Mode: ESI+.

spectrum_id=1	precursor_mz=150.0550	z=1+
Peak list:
74.8767 → 1
93.0698 → 1
94.0653 → 2 = C6H8N+ loss of C2O2
95.0492 → 3 = C6H7O+ loss of C2HNO
97.9693 → 1
99.0033 → 4
103.0542 → 2
107.0495 → 1 = C7H7O+ loss of HNCO
116.9658 → 1
121.0290 → 1 = C7H5O2+ loss of CH3N
121.0651 → 1
122.0193 → 10
122.0600 → 12 = C7H8NO+ loss of CO
123.0441 → 1 = C7H7O2+ loss of HCN
132.0036 → 3
132.0445 → 5 = C8H6NO+ loss of H2O
133.0285 → 3 = C8H5O2+ loss of NH3
150.0551 → 100 = C8H8NO2+ (precursor)
ID: Composition C8H8NO2+; not identified further. RT = 0.6 min

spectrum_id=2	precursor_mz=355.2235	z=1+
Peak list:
82.0654 → 66 = C5H8N+
84.0810 → 100 = C5H10N+
85.0846 → 5
98.0602 → 11 = C5H8NO+
118.9908 → 3
121.0942 → 3
127.8311 → 3
130.0864 → 20 = C6H12NO2+
208.1332 → 7 = C12H18NO2+
210.1492 → 6 = C12H20NO2+
228.1602 → 3
246.9108 → 3
291.2061 → 24 = C17H27N2O2+ loss of CH2O2 + H2O
309.2169 → 27 = C17H29N2O3+ loss of CH2O2
310.2211 → 4
355.2226 → 63 = C18H31N2O5+ (precursor)
ID: Best ion formula, uncertain: C18H31N2O5+. This ion alone may not settle the call. RT = 2.8 min

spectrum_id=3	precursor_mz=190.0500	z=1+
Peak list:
85.0911 → 4
91.0543 → 6 = C7H7+ loss of C3HNO3
107.0856 → 6
121.0646 → 15
128.0496 → 6 = C9H6N+ loss of CH2O3
131.0855 → 9
133.1013 → 5
134.0962 → 6
145.0649 → 7
145.1012 → 6
146.0600 → 24 = C9H8NO+ loss of CO2
147.1161 → 8
156.0934 → 4
161.0965 → 7
162.0550 → 100 = C9H8NO2+ loss of CO
162.0914 → 19
163.0582 → 8
172.0387 → 10 = C10H6NO2+ loss of H2O
173.0949 → 6
173.1333 → 5
173.8575 → 5
190.0500 → 76 = C10H8NO3+ (precursor)
ID: Likely formula C10H7NO3 ([M+H]+, ion C10H8NO3+). Class: Quinolines and derivatives. RT = 3.1 min.
Candidates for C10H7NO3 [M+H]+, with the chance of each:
- Kynurenic acid, O=C(O)c1cc(=O)c2ccccc2[nH]1 0.49
- 8-hydroxy-2-quinolinecarboxylic acid, O=C(O)c1ccc2cccc(O)c2n1 0.07
- none of these 0.44

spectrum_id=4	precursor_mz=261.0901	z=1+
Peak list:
70.0655 → 12 = C4H8N+
84.0809 → 64 = C5H10N+
86.0602 → 6 = C4H8NO+
86.0966 → 100 = C5H12N+
87.0443 → 8 = C4H7O2+
100.0761 → 11 = C5H10NO+
101.0599 → 8 = C5H9O2+
112.0760 → 12 = C6H10NO+
114.0550 → 10 = C5H8NO2+
114.0663 → 18
126.0914 → 9 = C7H12NO+
128.0709 → 9 = C6H10NO2+
130.0865 → 32 = C6H12NO2+
144.1018 → 40 = C7H14NO2+
148.0604 → 14 = C5H10NO4+
153.1024 → 10 = C8H13N2O+
200.0734 → 6 = C9H14NO2S+ loss of CH3NO2
214.1432 → 6
215.0854 → 10 = C9H15N2O2S+ loss of CH2O2
243.0800 → 100 = C10H15N2O3S+ loss of H2O
244.0818 → 7
261.0896 → 8 = C10H17N2O4S+ (precursor)
ID: Likely formula C10H16N2O4S ([M+H]+, ion C10H17N2O4S+). RT = 0.5 min.
Candidates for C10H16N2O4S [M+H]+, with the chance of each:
- Biotin sulfoxide, O=C(O)CCCCC1C2NC(=O)NC2C[S+]1[O-] 0.50
- O=C(O)CCCCC1SC(O)C2NC(=O)NC12 0.04
- O=C(O)CCCCC1SCC2(O)NC(=O)NC12 0.03
- O=C(O)CSCC(=O)NC1CCCCNC1=O 0.03
- none of these 0.40

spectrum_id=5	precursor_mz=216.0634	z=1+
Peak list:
77.1035 → 5
103.8599 → 3
105.0227 → 4
107.0491 → 11 = C7H7O+
115.0542 → 4
123.0440 → 6 = C7H7O2+ loss of C3H4NNaO
157.0262 → 100 = C8H6NaO2+ loss of C2H5NO
171.0804 → 4
ID: Composition C10H11NNaO3+; not identified further. This ion alone may not settle the call. RT = 2.5 min

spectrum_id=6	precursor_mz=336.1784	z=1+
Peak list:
171.9368 → 6
253.1424 → 6
261.1459 → 9 = C14H22NaO3+ loss of C2H5NO2
318.1687 → 9 = C16H25NNaO4+ loss of H2O
336.1797 → 100 = C16H27NNaO5+ (precursor)
ID: Composition C16H27NNaO5+; not identified further. RT = 3.4 min

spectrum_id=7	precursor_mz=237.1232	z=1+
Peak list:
84.0765 → 6
84.0810 → 23 = C5H10N+
94.0652 → 7 = C6H8N+
116.0059 → 6
118.0862 → 5 = C5H12NO2+
120.0808 → 24 = C8H10N+
121.0648 → 37 = C8H9O+
146.0607 → 7 = C9H8NO+ loss of C3H9NO2
148.1120 → 100 = C10H14N+ loss of C2H3NO3
158.0968 → 14 = C11H12N+ loss of CH5NO3
163.1237 → 6 = C10H15N2+ loss of C2H2O3
175.1231 → 90 = C11H15N2+ loss of CH2O3
210.0942 → 6
220.1341 → 11
237.1234 → 20 = C12H17N2O3+ (precursor)
ID: Composition C12H17N2O3+; not identified further. RT = 0.6 min

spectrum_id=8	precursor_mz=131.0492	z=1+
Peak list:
71.9296 → 9
72.9374 → 19
84.0809 → 2
86.0965 → 3
88.0044 → 2
89.9398 → 8
90.9476 → 8
91.0543 → 3
95.0492 → 3
97.0080 → 3
99.0035 → 7
103.0543 → 100 = C8H7+ loss of CO
104.0575 → 5
107.9504 → 9
113.9638 → 11
122.0193 → 15
125.9610 → 8
131.0491 → 37 = C9H7O+ (precursor)
ID: Composition C9H7O+; not identified further. RT = 3.0 min.
Candidates, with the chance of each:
- Cinnamic acid, O=C(O)C=Cc1ccccc1 as [M+H-H2O]+ 0.22
- Indenone, O=C1C=Cc2ccccc21 as [M+H]+ 0.04
- none of these 0.74

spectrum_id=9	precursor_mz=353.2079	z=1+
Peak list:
82.0654 → 26 = C5H8N+
83.9472 → 5
84.0810 → 100 = C5H10N+
102.8557 → 7
130.0860 → 6 = C6H12NO2+
182.0259 → 6
238.1449 → 10 = C13H20NO3+
289.1911 → 64 = C17H25N2O2+ loss of CH2O2 + H2O
295.1129 → 7
306.9973 → 6
307.2012 → 57 = C17H27N2O3+ loss of CH2O2
335.1953 → 8
ID: Best ion formula, uncertain: C18H29N2O5+. This ion alone may not settle the call. RT = 2.9 min

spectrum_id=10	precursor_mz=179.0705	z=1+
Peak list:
56.9654 → 6
81.0704 → 3
91.0543 → 8 = C7H7+ loss of C3H4O3
95.0858 → 6 = C7H11+ loss of C3O3
98.0946 → 3
105.0699 → 4 = C8H9+ loss of C2H2O3
119.0493 → 20 = C8H7O+ loss of C2H4O2
133.1012 → 6
137.0604 → 4 = C8H9O2+ loss of C2H2O
137.0967 → 7
147.0442 → 100 = C9H7O2+ loss of CH4O
148.0471 → 6
161.0954 → 4
175.0283 → 4
ID: Composition C10H11O3+; not identified further. Class: Cinnamic acids and derivatives. RT = 3.8 min

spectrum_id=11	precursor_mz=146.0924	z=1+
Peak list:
60.0561 → 7
72.0811 → 2
84.0809 → 23
86.0602 → 19 = C4H8NO+ loss of CH4N2O
87.0442 → 29 = C4H7O2+ loss of CH5N3
101.0710 → 5 = C4H9N2O+ loss of CH3NO
104.0706 → 100 = C4H10NO2+ loss of CH2N2
105.0739 → 3
111.0553 → 3
114.0664 → 2
124.0149 → 4
128.0816 → 5 = C5H10N3O+ loss of H2O
129.0659 → 3
130.0863 → 8
146.0924 → 68 = C5H12N3O2+ (precursor)
ID: Composition C5H12N3O2+; not identified further. Class: Carboxylic acids and derivatives. RT = 0.3 min

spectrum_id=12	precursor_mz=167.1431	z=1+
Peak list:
55.0548 → 21 = C4H7+
56.9653 → 19
57.0340 → 11 = C3H5O+
67.0547 → 17 = C5H7+
69.0703 → 58 = C5H9+ loss of C6H10O
71.0495 → 13 = C4H7O+ loss of C7H12
79.0545 → 7 = C6H7+ loss of C5H12O
81.0701 → 32 = C6H9+ loss of C5H10O
83.0858 → 51 = C6H11+ loss of C5H8O
84.9599 → 18
85.0650 → 6 = C5H9O+ loss of C6H10
93.0700 → 35 = C7H9+ loss of C4H10O
95.0856 → 26 = C7H11+ loss of C4H8O
97.0649 → 16 = C6H9O+ loss of C5H10
97.1013 → 10 = C7H13+ loss of C4H6O
107.0857 → 32 = C8H11+ loss of C3H8O
109.1013 → 20 = C8H13+ loss of C3H6O
111.0806 → 18 = C7H11O+ loss of C4H8
121.1013 → 21 = C9H13+ loss of C2H6O
123.1169 → 12 = C9H15+ loss of C2H4O
149.1327 → 90 = C11H17+ loss of H2O
167.1432 → 100 = C11H19O+ (precursor)
ID: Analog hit: Citronellic acid | CC(C)=CCCC(C)CC(=O)O | [M+H-H2O]+ | delta +14.0157 | +CH2. That gives C11H19O+. Probably one more CH2 (methylated form or homolog); the site is not known. The scaffold is a hypothesis. RT = 4.5 min

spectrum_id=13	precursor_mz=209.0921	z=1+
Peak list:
55.0548 → 9 = C4H7+
80.0497 → 9 = C5H6N+
83.0492 → 8 = C5H7O+
84.0809 → 5 = C5H10N+
86.0601 → 6 = C4H8NO+
87.0440 → 10 = C4H7O2+
101.0596 → 20 = C5H9O2+
109.0761 → 14 = C6H9N2+
110.0601 → 15 = C6H8NO+ loss of C4H5NO2
123.0550 → 7 = C6H7N2O+ loss of C4H6O2
124.0390 → 6 = C6H6NO2+ loss of C4H7NO
125.0344 → 10 = C5H5N2O2+ loss of C5H8O
150.0551 → 65 = C8H8NO2+ loss of C2H5NO
162.0549 → 15 = C9H8NO2+ loss of CH5NO
163.0498 → 5 = C8H7N2O2+ loss of C2H6O
165.0659 → 6 = C8H9N2O2+ loss of C2H4O
166.0505 → 5 = C8H8NO3+ loss of C2H5N
166.0861 → 6 = C9H12NO2+ loss of HNCO
191.0450 → 5
191.0816 → 5 = C10H11N2O2+ loss of H2O
192.0656 → 13 = C10H10NO3+ loss of NH3
209.0919 → 100 = C10H13N2O3+ (precursor)
ID: Composition C10H13N2O3+; not identified further. RT = 0.3 min

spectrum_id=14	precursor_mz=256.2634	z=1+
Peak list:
57.0375 → 4
71.0859 → 6 = C5H11+
88.0758 → 10 = C4H10NO+
102.0916 → 7 = C5H12NO+
140.0680 → 6
256.2638 → 100 = C16H34NO+ (precursor)
ID: Likely formula C16H33NO ([M+H]+, ion C16H34NO+). RT = 7.5 min.
Candidates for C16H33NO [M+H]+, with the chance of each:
- 4-Dodecylmorpholine, CCCCCCCCCCCCN1CCOCC1 0.42
- Palmitamide, CCCCCCCCCCCCCCCC(N)=O 0.10
- none of these 0.48

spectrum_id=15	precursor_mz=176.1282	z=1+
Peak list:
60.0561 → 9
69.0702 → 28 = C5H9+
70.0655 → 22 = C4H8N+
72.0811 → 9 = C4H10N+
86.0601 → 8 = C4H8NO+ loss of C4H10O2
87.0441 → 5 = C4H7O2+ loss of C4H11NO
88.0758 → 25 = C4H10NO+ loss of C4H8O2
98.0966 → 3
101.0598 → 32 = C5H9O2+ loss of C3H9NO
112.0755 → 8 = C6H10NO+ loss of C2H8O2
116.0707 → 10 = C5H10NO2+ loss of C3H8O
116.1069 → 34 = C6H14NO+ loss of C2H4O2
130.0864 → 16 = C6H12NO2+ loss of C2H6O
130.0966 → 5
130.1226 → 7 = C7H16NO+ loss of CH2O2
131.0599 → 3
134.1176 → 100 = C6H16NO2+ loss of C2H2O
158.0601 → 4
158.0814 → 5
158.1177 → 79 = C8H16NO2+ loss of H2O
160.0759 → 14
176.1287 → 49 = C8H18NO3+ (precursor)
ID: Likely formula C8H17NO3 ([M+H]+, ion C8H18NO3+). RT = 0.5 min.
Candidates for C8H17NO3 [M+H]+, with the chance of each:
- N,N-bis(3-hydroxypropyl)acetamide, CC(=O)N(CCCO)CCCO 0.32
- none of these 0.68

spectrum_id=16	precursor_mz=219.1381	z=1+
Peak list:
107.0498 → 23 = C7H7O+
159.1166 → 71 = C12H15+ loss of C2H4O2
160.0516 → 26
175.0751 → 55 = C11H11O2+ loss of C3H8
176.1436 → 57
201.1280 → 29 = C14H17O+ loss of H2O
219.1380 → 100 = C14H19O2+ (precursor)
ID: Composition C14H19O2+; not identified further. Possibly formed in the source. RT = 3.1 min

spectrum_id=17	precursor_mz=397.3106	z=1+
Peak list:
81.0700 → 15 = C6H9+
93.0697 → 8 = C7H9+
95.0856 → 15 = C7H11+
97.1008 → 7 = C7H13+
105.0692 → 7 = C8H9+
107.0858 → 13 = C8H11+
107.8482 → 5
109.1016 → 9 = C8H13+
119.0860 → 8 = C9H11+
121.1015 → 8 = C9H13+
131.0862 → 7 = C10H11+
135.1168 → 8 = C10H15+
145.1013 → 8 = C11H13+
147.1168 → 7 = C11H15+
159.1173 → 9 = C12H15+
199.1487 → 8 = C15H19+
213.1640 → 10 = C16H21+
213.7554 → 5
227.1793 → 11 = C17H23+
255.2109 → 9 = C19H27+
303.2332 → 7 = C20H31O2+ loss of C7H10
397.3106 → 100 = C27H41O2+ (precursor)
ID: Composition C27H41O2+; not identified further. Class: Steroids and steroid derivatives. RT = 6.4 min

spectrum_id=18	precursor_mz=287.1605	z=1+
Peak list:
70.0655 → 26 = C4H8N+
72.0810 → 14 = C4H10N+
84.0812 → 12 = C5H10N+
86.0966 → 8 = C5H12N+
87.0442 → 7 = C4H7O2+
87.9768 → 8
98.0600 → 10 = C5H8NO+
101.0597 → 11 = C5H9O2+
112.0762 → 9 = C6H10NO+
116.0705 → 8 = C5H10NO2+
121.1389 → 7
130.0869 → 9 = C6H12NO2+
130.8568 → 6
142.0862 → 46 = C7H12NO2+
144.1016 → 15 = C7H14NO2+
152.0332 → 7
154.0864 → 7 = C8H12NO2+
171.1140 → 9
228.1228 → 7 = C11H18NO4+ loss of C2H5NO
241.0397 → 8
269.1491 → 14 = C13H21N2O4+ loss of H2O
287.1604 → 100 = C13H23N2O5+ (precursor)
ID: Likely formula C13H22N2O5 ([M+H]+, ion C13H23N2O5+). Class: Carboxylic acids and derivatives. RT = 0.5 min

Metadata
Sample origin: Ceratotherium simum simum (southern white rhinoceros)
Acquired on: Q Exactive
Study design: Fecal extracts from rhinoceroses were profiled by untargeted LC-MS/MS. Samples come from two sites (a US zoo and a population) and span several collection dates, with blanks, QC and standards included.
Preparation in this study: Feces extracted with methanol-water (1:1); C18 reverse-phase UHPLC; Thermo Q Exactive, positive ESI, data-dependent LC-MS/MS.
Health: healthy
Latitude and longitude as deposited: 32.88 N, 117.23 W
Method: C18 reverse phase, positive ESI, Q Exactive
Extract: methanol-water (1:1)
Setting: zoo
Material: feces
Sex: female
Title: SD Zoo - Rhino fecal samples 2019
Accession: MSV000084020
